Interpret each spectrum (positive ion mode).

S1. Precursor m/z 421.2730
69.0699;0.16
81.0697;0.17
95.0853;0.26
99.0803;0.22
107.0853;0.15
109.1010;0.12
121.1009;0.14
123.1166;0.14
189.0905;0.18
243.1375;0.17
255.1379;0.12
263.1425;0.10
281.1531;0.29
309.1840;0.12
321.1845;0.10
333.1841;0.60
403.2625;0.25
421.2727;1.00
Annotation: The ion is best explained as C28H37O3+. Elutes at 6.0 min.
Fragment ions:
421.2727 = C28H37O3+ precursor
403.2625 = C28H35O2+ loss of H2O
333.1841 = C23H25O2+ loss of C5H12O
321.1845 = C22H25O2+
309.1840 = C21H25O2+
281.1531 = C19H21O2+
263.1425 = C19H19O+
255.1379 = C17H19O2+
243.1375 = C16H19O2+
189.0905 = C12H13O2+
123.1166 = C9H15+
109.1010 = C8H13+
107.0853 = C8H11+
99.0803 = C6H11O+
95.0853 = C7H11+
81.0697 = C6H9+
69.0699 = C5H9+

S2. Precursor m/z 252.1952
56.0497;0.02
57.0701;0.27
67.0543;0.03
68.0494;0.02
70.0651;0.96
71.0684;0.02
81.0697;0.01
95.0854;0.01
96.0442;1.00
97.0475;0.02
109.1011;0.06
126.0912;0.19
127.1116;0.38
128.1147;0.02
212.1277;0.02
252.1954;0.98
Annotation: Composition C15H26NO2+; not identified further. Confidence 1.00. Elutes at 6.0 min.
Fragment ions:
252.1954 = C15H26NO2+ precursor
127.1116 = C8H15O+
126.0912 = C7H12NO+
109.1011 = C8H13+
96.0442 = C5H6NO+
70.0651 = C4H8N+
57.0701 = C4H9+

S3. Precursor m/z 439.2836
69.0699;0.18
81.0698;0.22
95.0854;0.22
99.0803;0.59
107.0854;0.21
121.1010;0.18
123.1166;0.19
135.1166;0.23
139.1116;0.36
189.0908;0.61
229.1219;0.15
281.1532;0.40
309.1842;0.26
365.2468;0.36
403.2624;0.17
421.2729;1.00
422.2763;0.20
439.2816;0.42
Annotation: Composition C28H39O4+; not identified further. Confidence 0.99. Elutes at 6.0 min.
Fragment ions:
439.2816 = C28H39O4+ precursor
421.2729 = C28H37O3+ loss of H2O
403.2624 = C28H35O2+ loss of 2 H2O
365.2468 = C25H33O2+ loss of C3H6O2
309.1842 = C21H25O2+
281.1532 = C19H21O2+
229.1219 = C15H17O2+
189.0908 = C12H13O2+
139.1116 = C9H15O+
135.1166 = C10H15+
123.1166 = C9H15+
107.0854 = C8H11+
99.0803 = C6H11O+
95.0854 = C7H11+
81.0698 = C6H9+
69.0699 = C5H9+

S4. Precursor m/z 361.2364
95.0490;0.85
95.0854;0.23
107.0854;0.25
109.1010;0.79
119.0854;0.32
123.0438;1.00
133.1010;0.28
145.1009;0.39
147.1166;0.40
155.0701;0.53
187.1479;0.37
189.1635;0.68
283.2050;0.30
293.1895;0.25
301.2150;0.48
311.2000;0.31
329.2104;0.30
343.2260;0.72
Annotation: Composition C22H33O4+; not identified further. Likely class: Prenol lipids. Confidence 1.00. Elutes at 6.0 min.
Fragment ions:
343.2260 = C22H31O3+ loss of H2O
329.2104 = C21H29O3+ loss of CH4O
311.2000 = C21H27O2+ loss of CH6O2
301.2150 = C20H29O2+ loss of C2H4O2
293.1895 = C21H25O+ loss of CH8O3
283.2050 = C20H27O+ loss of C2H6O3
189.1635 = C14H21+
187.1479 = C14H19+
155.0701 = C8H11O3+
147.1166 = C11H15+
145.1009 = C11H13+
133.1010 = C10H13+
123.0438 = C7H7O2+
119.0854 = C9H11+
109.1010 = C8H13+
107.0854 = C8H11+
95.0854 = C7H11+
95.0490 = C6H7O+

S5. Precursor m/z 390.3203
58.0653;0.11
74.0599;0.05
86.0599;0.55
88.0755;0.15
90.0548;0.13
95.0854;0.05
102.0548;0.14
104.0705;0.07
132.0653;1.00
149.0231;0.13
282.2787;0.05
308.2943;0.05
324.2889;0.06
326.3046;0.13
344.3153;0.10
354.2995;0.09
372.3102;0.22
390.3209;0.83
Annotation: Likely formula C21H43NO5 ([M+H]+, ion C21H44NO5+). Confidence 0.97. Elutes at 6.1 min.
Fragment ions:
390.3209 = C21H44NO5+ precursor
372.3102 = C21H42NO4+ loss of H2O
354.2995 = C21H40NO3+ loss of 2 H2O
344.3153 = C20H42NO3+ loss of CH2O2
326.3046 = C20H40NO2+ loss of CH2O2 + H2O
324.2889 = C20H38NO2+ loss of CH6O3
308.2943 = C20H38NO+ loss of CH6O4
282.2787 = C18H36NO+
132.0653 = C5H10NO3+
104.0705 = C4H10NO2+
102.0548 = C4H8NO2+
95.0854 = C7H11+
90.0548 = C3H8NO2+
88.0755 = C4H10NO+
86.0599 = C4H8NO+
74.0599 = C3H8NO+
58.0653 = C3H8N+
Chance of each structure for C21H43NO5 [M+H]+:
CCCCCCCCCCCCCCC(O)C(O)C(CO)NC(C)C(=O)O (in silico) 0.18
not listed 0.82

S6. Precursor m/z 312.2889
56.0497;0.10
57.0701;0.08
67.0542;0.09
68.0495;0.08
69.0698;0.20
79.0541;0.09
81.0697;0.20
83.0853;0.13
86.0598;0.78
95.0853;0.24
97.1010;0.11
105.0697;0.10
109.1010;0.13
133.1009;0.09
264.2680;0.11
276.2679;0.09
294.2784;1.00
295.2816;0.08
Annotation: Composition C19H38NO2+; not identified further. Confidence 1.00. Elutes at 6.1 min.
Fragment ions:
294.2784 = C19H36NO+ loss of H2O
276.2679 = C19H34N+ loss of 2 H2O
264.2680 = C18H34N+ loss of CH4O2
133.1009 = C10H13+
109.1010 = C8H13+
105.0697 = C8H9+
97.1010 = C7H13+
95.0853 = C7H11+
86.0598 = C4H8NO+
83.0853 = C6H11+
81.0697 = C6H9+
79.0541 = C6H7+
69.0698 = C5H9+
68.0495 = C4H6N+
67.0542 = C5H7+
57.0701 = C4H9+
56.0497 = C3H6N+

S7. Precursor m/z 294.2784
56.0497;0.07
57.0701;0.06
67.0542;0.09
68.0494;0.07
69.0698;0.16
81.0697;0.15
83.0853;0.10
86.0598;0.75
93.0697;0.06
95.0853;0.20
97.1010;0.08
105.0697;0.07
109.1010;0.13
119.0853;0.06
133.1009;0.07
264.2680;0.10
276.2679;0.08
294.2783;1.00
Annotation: Composition C19H36NO+; not identified further. Confidence 0.99. Elutes at 6.1 min.
Fragment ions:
294.2783 = C19H36NO+ precursor
276.2679 = C19H34N+ loss of H2O
264.2680 = C18H34N+ loss of CH2O
133.1009 = C10H13+
119.0853 = C9H11+
109.1010 = C8H13+
105.0697 = C8H9+
97.1010 = C7H13+
95.0853 = C7H11+
93.0697 = C7H9+
86.0598 = C4H8NO+
83.0853 = C6H11+
81.0697 = C6H9+
69.0698 = C5H9+
68.0494 = C4H6N+
67.0542 = C5H7+
57.0701 = C4H9+
56.0497 = C3H6N+

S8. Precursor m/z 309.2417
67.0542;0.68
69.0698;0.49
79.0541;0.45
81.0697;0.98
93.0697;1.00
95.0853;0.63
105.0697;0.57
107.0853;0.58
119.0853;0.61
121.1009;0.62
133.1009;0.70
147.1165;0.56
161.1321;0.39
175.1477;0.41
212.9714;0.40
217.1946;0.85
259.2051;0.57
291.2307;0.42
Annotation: Composition C19H33O3+; not identified further. Confidence 1.00. Elutes at 6.1 min.
Fragment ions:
291.2307 = C19H31O2+ loss of H2O
259.2051 = C18H27O+ loss of CH6O2
217.1946 = C16H25+ loss of C3H8O3
175.1477 = C13H19+
161.1321 = C12H17+
147.1165 = C11H15+
133.1009 = C10H13+
119.0853 = C9H11+
107.0853 = C8H11+
105.0697 = C8H9+
95.0853 = C7H11+
93.0697 = C7H9+
81.0697 = C6H9+
79.0541 = C6H7+
69.0698 = C5H9+
67.0542 = C5H7+

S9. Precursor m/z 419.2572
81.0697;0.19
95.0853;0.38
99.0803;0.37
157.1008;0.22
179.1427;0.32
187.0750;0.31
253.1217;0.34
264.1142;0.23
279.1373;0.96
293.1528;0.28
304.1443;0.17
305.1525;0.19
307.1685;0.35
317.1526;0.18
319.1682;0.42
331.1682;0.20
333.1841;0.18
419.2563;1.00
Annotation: Tentative composition C28H35O3+. Confidence 0.56. Elutes at 6.2 min.
Fragment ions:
419.2563 = C28H35O3+ precursor
333.1841 = C23H25O2+ loss of C5H10O
331.1682 = C23H23O2+ loss of C5H12O
319.1682 = C22H23O2+
317.1526 = C22H21O2+
307.1685 = C21H23O2+
305.1525 = C21H21O2+
304.1443 = C21H20O2+•
293.1528 = C20H21O2+
279.1373 = C19H19O2+
264.1142 = C18H16O2+•
253.1217 = C17H17O2+
187.0750 = C12H11O2+
179.1427 = C12H19O+
157.1008 = C12H13+
99.0803 = C6H11O+
95.0853 = C7H11+
81.0697 = C6H9+

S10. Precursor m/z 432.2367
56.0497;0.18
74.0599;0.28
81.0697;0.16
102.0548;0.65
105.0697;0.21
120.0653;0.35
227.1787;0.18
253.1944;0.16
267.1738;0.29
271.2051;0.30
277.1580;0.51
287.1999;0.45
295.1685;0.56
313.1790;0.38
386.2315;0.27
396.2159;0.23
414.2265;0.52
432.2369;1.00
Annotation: Composition C24H34NO6+; not identified further. Confidence 0.98. Elutes at 6.2 min.
Fragment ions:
432.2369 = C24H34NO6+ precursor
414.2265 = C24H32NO5+ loss of H2O
396.2159 = C24H30NO4+ loss of 2 H2O
386.2315 = C23H32NO4+ loss of CH2O2
313.1790 = C20H25O3+
295.1685 = C20H23O2+
287.1999 = C19H27O2+
271.2051 = C19H27O+
267.1738 = C19H23O+
253.1944 = C19H25+
227.1787 = C17H23+
120.0653 = C4H10NO3+
105.0697 = C8H9+
102.0548 = C4H8NO2+
81.0697 = C6H9+
74.0599 = C3H8NO+
56.0497 = C3H6N+

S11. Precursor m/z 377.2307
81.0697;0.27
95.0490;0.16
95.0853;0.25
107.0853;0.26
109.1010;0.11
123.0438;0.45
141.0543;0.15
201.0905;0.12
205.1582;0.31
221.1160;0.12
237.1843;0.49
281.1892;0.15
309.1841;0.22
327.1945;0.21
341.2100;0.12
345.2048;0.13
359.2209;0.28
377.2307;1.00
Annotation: Composition C22H33O5+; not identified further. Likely class: Prenol lipids. Confidence 1.00. Elutes at 6.2 min.
Fragment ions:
377.2307 = C22H33O5+ precursor
359.2209 = C22H31O4+ loss of H2O
345.2048 = C21H29O4+ loss of CH4O
341.2100 = C22H29O3+ loss of 2 H2O
327.1945 = C21H27O3+ loss of CH6O2
309.1841 = C21H25O2+ loss of CH8O3
281.1892 = C20H25O+ loss of C2H8O4
237.1843 = C15H25O2+
221.1160 = C13H17O3+
205.1582 = C14H21O+
201.0905 = C13H13O2+
141.0543 = C7H9O3+
123.0438 = C7H7O2+
109.1010 = C8H13+
107.0853 = C8H11+
95.0853 = C7H11+
95.0490 = C6H7O+
81.0697 = C6H9+

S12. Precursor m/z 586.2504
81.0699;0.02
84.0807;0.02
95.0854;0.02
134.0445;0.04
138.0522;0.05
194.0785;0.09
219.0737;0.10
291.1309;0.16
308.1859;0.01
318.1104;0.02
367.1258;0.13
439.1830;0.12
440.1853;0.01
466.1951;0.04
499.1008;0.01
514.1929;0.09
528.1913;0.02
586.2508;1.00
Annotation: Likely formula C31H37N3O7 ([M+Na]+, ion C31H37N3NaO7+). Likely class: Peptidomimetics. Confidence 0.96. Elutes at 6.3 min.
Fragment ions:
586.2508 = C31H37N3NaO7+ precursor
514.1929 = C27H29N3NaO6+ loss of C4H8O
439.1830 = C22H28N2NaO6+
367.1258 = C18H20N2NaO5+
318.1104 = C18H17NNaO3+
308.1859 = C17H26NO4+
291.1309 = C13H20N2NaO4+
219.0737 = C9H12N2NaO3+
194.0785 = C8H13NNaO3+
138.0522 = C5H9NNaO2+
134.0445 = C4H8NO4+
95.0854 = C7H11+
84.0807 = C5H10N+
81.0699 = C6H9+
Chance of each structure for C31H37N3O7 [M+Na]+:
CC1NC(=O)C(C(C)C)OC(=O)C(Cc2ccccc2)NC(=O)C(Cc2ccccc2)OC(=O)C2CCCN2C1=O (in silico) 0.14
not listed 0.86

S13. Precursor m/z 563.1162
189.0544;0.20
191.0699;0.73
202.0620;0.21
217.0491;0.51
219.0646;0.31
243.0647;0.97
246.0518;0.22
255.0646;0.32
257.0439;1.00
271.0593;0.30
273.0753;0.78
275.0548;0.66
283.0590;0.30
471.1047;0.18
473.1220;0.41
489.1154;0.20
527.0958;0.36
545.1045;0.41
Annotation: Likely formula C29H22O12 ([M+H]+, ion C29H23O12+). Confidence 0.96. Elutes at 6.3 min.
Fragment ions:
527.0958 = C29H19O10+ loss of 2 H2O
473.1220 = C27H21O8+ loss of C2H2O4
283.0590 = C16H11O5+
275.0548 = C14H11O6+
273.0753 = C15H13O5+
271.0593 = C15H11O5+
257.0439 = C14H9O5+
255.0646 = C15H11O4+
246.0518 = C13H10O5+•
243.0647 = C14H11O4+
219.0646 = C12H11O4+
217.0491 = C12H9O4+
202.0620 = C12H10O3+•
191.0699 = C11H11O3+
189.0544 = C11H9O3+

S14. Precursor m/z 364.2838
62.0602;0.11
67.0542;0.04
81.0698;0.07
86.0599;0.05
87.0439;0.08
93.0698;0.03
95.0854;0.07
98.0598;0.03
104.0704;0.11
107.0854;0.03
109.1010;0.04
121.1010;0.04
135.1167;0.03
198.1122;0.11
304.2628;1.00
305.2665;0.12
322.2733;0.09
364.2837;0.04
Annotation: Composition C22H38NO3+; not identified further. Confidence 0.99. Elutes at 6.3 min.
Fragment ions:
364.2837 = C22H38NO3+ precursor
322.2733 = C20H36NO2+ loss of C2H2O
304.2628 = C20H34NO+ loss of C2H4O2
198.1122 = C10H16NO3+
109.1010 = C8H13+
104.0704 = C4H10NO2+
95.0854 = C7H11+
87.0439 = C4H7O2+
86.0599 = C4H8NO+
81.0698 = C6H9+
67.0542 = C5H7+
62.0602 = C2H8NO+
Chance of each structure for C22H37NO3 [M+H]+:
CCC=CCC=CCC=CCCCCCCCC(=O)NCCOC(C)=O (in silico) 0.10
not listed 0.90

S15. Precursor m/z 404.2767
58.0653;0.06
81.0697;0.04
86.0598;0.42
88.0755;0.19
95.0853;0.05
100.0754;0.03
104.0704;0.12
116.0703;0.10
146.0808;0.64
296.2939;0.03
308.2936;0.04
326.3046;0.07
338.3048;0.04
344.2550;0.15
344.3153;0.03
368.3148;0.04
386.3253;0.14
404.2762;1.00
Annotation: Composition C22H39NNaO4+; not identified further. Another ion of the same compound would help confirm this. Confidence 0.91. Elutes at 6.3 min.
Fragment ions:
404.2762 = C22H39NNaO4+ precursor
344.2550 = C20H35NNaO2+ loss of C2H4O2
308.2936 = C20H38NO+ loss of C2HNaO3
296.2939 = C19H38NO+
146.0808 = C6H12NO3+
116.0703 = C5H10NO2+
104.0704 = C4H10NO2+
100.0754 = C5H10NO+
95.0853 = C7H11+
88.0755 = C4H10NO+
86.0598 = C4H8NO+
81.0697 = C6H9+
58.0653 = C3H8N+

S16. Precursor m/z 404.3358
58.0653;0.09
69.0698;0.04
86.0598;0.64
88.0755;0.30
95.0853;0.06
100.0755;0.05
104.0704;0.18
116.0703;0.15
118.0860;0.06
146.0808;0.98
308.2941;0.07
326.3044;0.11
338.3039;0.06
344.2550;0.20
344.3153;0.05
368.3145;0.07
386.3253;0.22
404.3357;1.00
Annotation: Composition C22H46NO5+; not identified further. Confidence 0.98. Elutes at 6.4 min.
Fragment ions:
404.3357 = C22H46NO5+ precursor
386.3253 = C22H44NO4+ loss of H2O
368.3145 = C22H42NO3+ loss of 2 H2O
344.3153 = C20H42NO3+ loss of C2H4O2
338.3039 = C21H40NO2+ loss of CH6O3
326.3044 = C20H40NO2+ loss of C2H6O3
308.2941 = C20H38NO+ loss of C2H8O4
146.0808 = C6H12NO3+
118.0860 = C5H12NO2+
116.0703 = C5H10NO2+
104.0704 = C4H10NO2+
100.0755 = C5H10NO+
95.0853 = C7H11+
88.0755 = C4H10NO+
86.0598 = C4H8NO+
69.0698 = C5H9+
58.0653 = C3H8N+

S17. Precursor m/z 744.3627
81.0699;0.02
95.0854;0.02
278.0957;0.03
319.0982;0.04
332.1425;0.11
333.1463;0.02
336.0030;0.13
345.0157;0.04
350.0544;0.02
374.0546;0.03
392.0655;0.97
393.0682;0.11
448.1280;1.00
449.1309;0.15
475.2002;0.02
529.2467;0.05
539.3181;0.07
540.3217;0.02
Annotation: No annotation. Elutes at 6.4 min.

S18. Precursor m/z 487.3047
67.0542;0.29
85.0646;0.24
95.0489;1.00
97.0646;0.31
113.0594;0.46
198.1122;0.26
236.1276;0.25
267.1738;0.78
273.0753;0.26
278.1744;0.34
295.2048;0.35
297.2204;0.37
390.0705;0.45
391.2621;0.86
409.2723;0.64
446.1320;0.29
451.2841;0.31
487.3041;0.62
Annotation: Composition C29H43O6+; not identified further. Confidence 0.99. Elutes at 6.4 min.
Fragment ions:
487.3041 = C29H43O6+ precursor
451.2841 = C29H39O4+ loss of 2 H2O
409.2723 = C27H37O3+ loss of C2H6O3
391.2621 = C27H35O2+ loss of C2H8O4
297.2204 = C21H29O+
295.2048 = C21H27O+
273.0753 = C15H13O5+
267.1738 = C19H23O+
113.0594 = C6H9O2+
97.0646 = C6H9O+
95.0489 = C6H7O+
85.0646 = C5H9O+
67.0542 = C5H7+

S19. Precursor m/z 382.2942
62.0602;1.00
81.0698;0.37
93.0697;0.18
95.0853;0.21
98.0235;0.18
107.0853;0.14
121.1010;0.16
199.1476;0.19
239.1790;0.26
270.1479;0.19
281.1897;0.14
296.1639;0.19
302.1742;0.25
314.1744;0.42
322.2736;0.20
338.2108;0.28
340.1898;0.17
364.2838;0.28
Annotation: Composition C22H40NO4+; not identified further. Confidence 0.98. Elutes at 6.4 min.
Fragment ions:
364.2838 = C22H38NO3+ loss of H2O
322.2736 = C20H36NO2+ loss of C2H4O2
199.1476 = C15H19+
107.0853 = C8H11+
98.0235 = C4H4NO2+
95.0853 = C7H11+
93.0697 = C7H9+
81.0698 = C6H9+
62.0602 = C2H8NO+

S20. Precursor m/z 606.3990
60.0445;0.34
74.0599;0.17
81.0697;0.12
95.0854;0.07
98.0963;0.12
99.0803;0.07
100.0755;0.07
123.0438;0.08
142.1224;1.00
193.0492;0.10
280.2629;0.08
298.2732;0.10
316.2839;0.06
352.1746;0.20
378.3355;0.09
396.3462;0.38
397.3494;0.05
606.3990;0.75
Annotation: Tentative composition C34H56NO8+. Confidence 0.63. Elutes at 6.4 min.
Fragment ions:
606.3990 = C34H56NO8+ precursor
396.3462 = C24H46NO3+
378.3355 = C24H44NO2+
352.1746 = C18H26NO6+
316.2839 = C18H38NO3+
298.2732 = C18H36NO2+
280.2629 = C18H34NO+
193.0492 = C10H9O4+
142.1224 = C8H16NO+
123.0438 = C7H7O2+
100.0755 = C5H10NO+
99.0803 = C6H11O+
98.0963 = C6H12N+
95.0854 = C7H11+
81.0697 = C6H9+
74.0599 = C3H8NO+
60.0445 = C2H6NO+

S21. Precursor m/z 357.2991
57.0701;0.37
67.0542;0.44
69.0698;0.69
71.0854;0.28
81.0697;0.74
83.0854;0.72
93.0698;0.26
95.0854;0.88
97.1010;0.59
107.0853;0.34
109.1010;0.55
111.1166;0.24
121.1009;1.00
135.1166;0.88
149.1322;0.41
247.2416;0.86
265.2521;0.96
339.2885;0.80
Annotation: Composition C21H41O4+; not identified further. Likely class: Glycerolipids. Confidence 1.00. Elutes at 6.4 min.
Fragment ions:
339.2885 = C21H39O3+ loss of H2O
265.2521 = C18H33O+ loss of C3H8O3
247.2416 = C18H31+
149.1322 = C11H17+
135.1166 = C10H15+
111.1166 = C8H15+
109.1010 = C8H13+
107.0853 = C8H11+
97.1010 = C7H13+
95.0854 = C7H11+
93.0698 = C7H9+
83.0854 = C6H11+
81.0697 = C6H9+
71.0854 = C5H11+
69.0698 = C5H9+
67.0542 = C5H7+
57.0701 = C4H9+

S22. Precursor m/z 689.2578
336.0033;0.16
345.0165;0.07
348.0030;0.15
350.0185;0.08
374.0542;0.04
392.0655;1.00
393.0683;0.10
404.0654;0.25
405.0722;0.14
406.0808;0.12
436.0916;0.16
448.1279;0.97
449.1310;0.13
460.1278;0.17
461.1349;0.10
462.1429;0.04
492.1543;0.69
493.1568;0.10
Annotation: Unassigned. Elutes at 6.4 min.

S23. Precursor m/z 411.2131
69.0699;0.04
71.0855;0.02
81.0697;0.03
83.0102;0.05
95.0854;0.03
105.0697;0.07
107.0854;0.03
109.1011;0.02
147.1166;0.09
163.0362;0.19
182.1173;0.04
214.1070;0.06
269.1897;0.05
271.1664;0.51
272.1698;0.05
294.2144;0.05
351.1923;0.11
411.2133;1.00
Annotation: Likely formula C23H32O5 ([M+Na]+, ion C23H32NaO5+). Confidence 0.90. Elutes at 6.5 min.
Fragment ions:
411.2133 = C23H32NaO5+ precursor
351.1923 = C21H28NaO3+ loss of C2H4O2
271.1664 = C16H24NaO2+
269.1897 = C19H25O+
163.0362 = C7H8NaO3+
147.1166 = C11H15+
109.1011 = C8H13+
107.0854 = C8H11+
105.0697 = C8H9+
95.0854 = C7H11+
83.0102 = C2H4NaO2+
81.0697 = C6H9+
71.0855 = C5H11+
69.0699 = C5H9+
Chance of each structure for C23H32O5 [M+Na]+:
Tricycloalternarene b, CC(=O)OCC(C)=CCCC(C)C1=CCC2(C)OC3=C(CC12)C(=O)C(O)CC3 0.11
not listed 0.89

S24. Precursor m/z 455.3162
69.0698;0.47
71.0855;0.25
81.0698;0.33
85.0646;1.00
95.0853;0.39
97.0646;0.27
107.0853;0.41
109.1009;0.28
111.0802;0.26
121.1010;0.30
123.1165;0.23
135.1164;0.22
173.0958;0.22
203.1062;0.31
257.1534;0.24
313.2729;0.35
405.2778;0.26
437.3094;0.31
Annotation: Composition C29H43O4+; not identified further. Confidence 0.97. Elutes at 6.5 min.
Fragment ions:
405.2778 = C28H37O2+ loss of CH6O2
313.2729 = C19H37O3+
257.1534 = C17H21O2+
203.1062 = C13H15O2+
173.0958 = C12H13O+
135.1164 = C10H15+
123.1165 = C9H15+
111.0802 = C7H11O+
109.1009 = C8H13+
107.0853 = C8H11+
97.0646 = C6H9O+
95.0853 = C7H11+
85.0646 = C5H9O+
81.0698 = C6H9+
71.0855 = C5H11+
69.0698 = C5H9+

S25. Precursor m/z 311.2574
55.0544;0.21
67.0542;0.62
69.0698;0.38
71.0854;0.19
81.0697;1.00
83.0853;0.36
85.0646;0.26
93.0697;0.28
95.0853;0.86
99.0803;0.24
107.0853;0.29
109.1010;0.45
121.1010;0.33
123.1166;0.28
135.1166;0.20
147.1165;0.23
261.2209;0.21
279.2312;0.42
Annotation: Composition C19H35O3+; not identified further. Confidence 1.00. Elutes at 6.5 min.
Fragment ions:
279.2312 = C18H31O2+ loss of CH4O
261.2209 = C18H29O+ loss of CH6O2
147.1165 = C11H15+
135.1166 = C10H15+
123.1166 = C9H15+
109.1010 = C8H13+
107.0853 = C8H11+
99.0803 = C6H11O+
95.0853 = C7H11+
93.0697 = C7H9+
85.0646 = C5H9O+
83.0853 = C6H11+
81.0697 = C6H9+
71.0854 = C5H11+
69.0698 = C5H9+
67.0542 = C5H7+
55.0544 = C4H7+

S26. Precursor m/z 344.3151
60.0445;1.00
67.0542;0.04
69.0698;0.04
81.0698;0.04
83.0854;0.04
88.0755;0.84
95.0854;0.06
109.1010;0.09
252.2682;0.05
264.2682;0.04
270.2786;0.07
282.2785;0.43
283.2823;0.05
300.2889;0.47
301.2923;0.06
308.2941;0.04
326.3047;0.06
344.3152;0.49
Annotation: Likely formula C20H41NO3 ([M+H]+, ion C20H42NO3+). Confidence 0.70. Elutes at 6.5 min.
Fragment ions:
344.3152 = C20H42NO3+ precursor
326.3047 = C20H40NO2+ loss of H2O
300.2889 = C18H38NO2+ loss of C2H4O
282.2785 = C18H36NO+ loss of C2H6O2
270.2786 = C17H36NO+ loss of C3H6O2
264.2682 = C18H34N+ loss of C2H8O3
252.2682 = C17H34N+ loss of C3H8O3
109.1010 = C8H13+
95.0854 = C7H11+
88.0755 = C4H10NO+
83.0854 = C6H11+
81.0698 = C6H9+
60.0445 = C2H6NO+
Chance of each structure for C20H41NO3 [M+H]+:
4-(hydroxymethyl)-2-methyl-6-tetradecyl-1,3-oxazinan-5-ol, CCCCCCCCCCCCCCC1OC(C)NC(CO)C1O 0.39
not listed 0.61

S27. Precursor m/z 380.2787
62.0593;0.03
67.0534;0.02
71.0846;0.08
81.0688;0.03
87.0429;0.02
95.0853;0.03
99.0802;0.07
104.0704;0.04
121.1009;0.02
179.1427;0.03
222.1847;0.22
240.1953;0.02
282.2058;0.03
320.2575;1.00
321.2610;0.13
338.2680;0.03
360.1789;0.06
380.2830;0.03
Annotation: Composition C22H38NO4+; not identified further. Confidence 0.98. Elutes at 6.5 min.
Fragment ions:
380.2830 = C22H38NO4+ precursor
320.2575 = C20H34NO2+ loss of C2H4O2
222.1847 = C14H24NO+
99.0802 = C6H11O+
71.0846 = C5H11+

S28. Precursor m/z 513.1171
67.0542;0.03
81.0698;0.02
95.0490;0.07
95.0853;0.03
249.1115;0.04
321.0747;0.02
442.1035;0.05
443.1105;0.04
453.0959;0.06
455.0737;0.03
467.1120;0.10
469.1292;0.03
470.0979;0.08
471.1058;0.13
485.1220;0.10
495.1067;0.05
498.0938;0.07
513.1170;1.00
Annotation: Composition C29H21O9+; not identified further. Confidence 0.93. Elutes at 6.5 min.
Fragment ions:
513.1170 = C29H21O9+ precursor
498.0938 = C28H18O9+•
495.1067 = C29H19O8+ loss of H2O
485.1220 = C28H21O8+ loss of CO
471.1058 = C27H19O8+ loss of C2H2O
470.0979 = C27H18O8+•
467.1120 = C28H19O7+ loss of CH2O2
453.0959 = C27H17O7+ loss of C2H4O2
443.1105 = C26H19O7+ loss of C3H2O2
442.1035 = C26H18O7+•
321.0747 = C19H13O5+
95.0490 = C6H7O+
81.0698 = C6H9+
67.0542 = C5H7+

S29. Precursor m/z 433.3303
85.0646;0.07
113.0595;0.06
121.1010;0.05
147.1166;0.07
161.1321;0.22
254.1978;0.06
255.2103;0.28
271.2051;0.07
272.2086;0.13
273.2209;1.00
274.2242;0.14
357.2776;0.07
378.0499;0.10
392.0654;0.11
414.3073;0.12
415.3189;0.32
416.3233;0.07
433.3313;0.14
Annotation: Composition C27H45O4+; not identified further. Confidence 0.99. Elutes at 6.5 min.
Fragment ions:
433.3313 = C27H45O4+ precursor
415.3189 = C27H43O3+ loss of H2O
357.2776 = C24H37O2+ loss of C3H8O2
273.2209 = C19H29O+
271.2051 = C19H27O+
255.2103 = C19H27+
161.1321 = C12H17+
147.1166 = C11H15+
113.0595 = C6H9O2+
85.0646 = C5H9O+

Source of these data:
Species: Alternaria
Mass spectrometer: Q Exactive
Method: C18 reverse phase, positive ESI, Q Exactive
Material: fungal culture extract
Time: 3 weeks
Extract: ethyl acetate
Data set: Chemical and Genetic Fungal Diversity
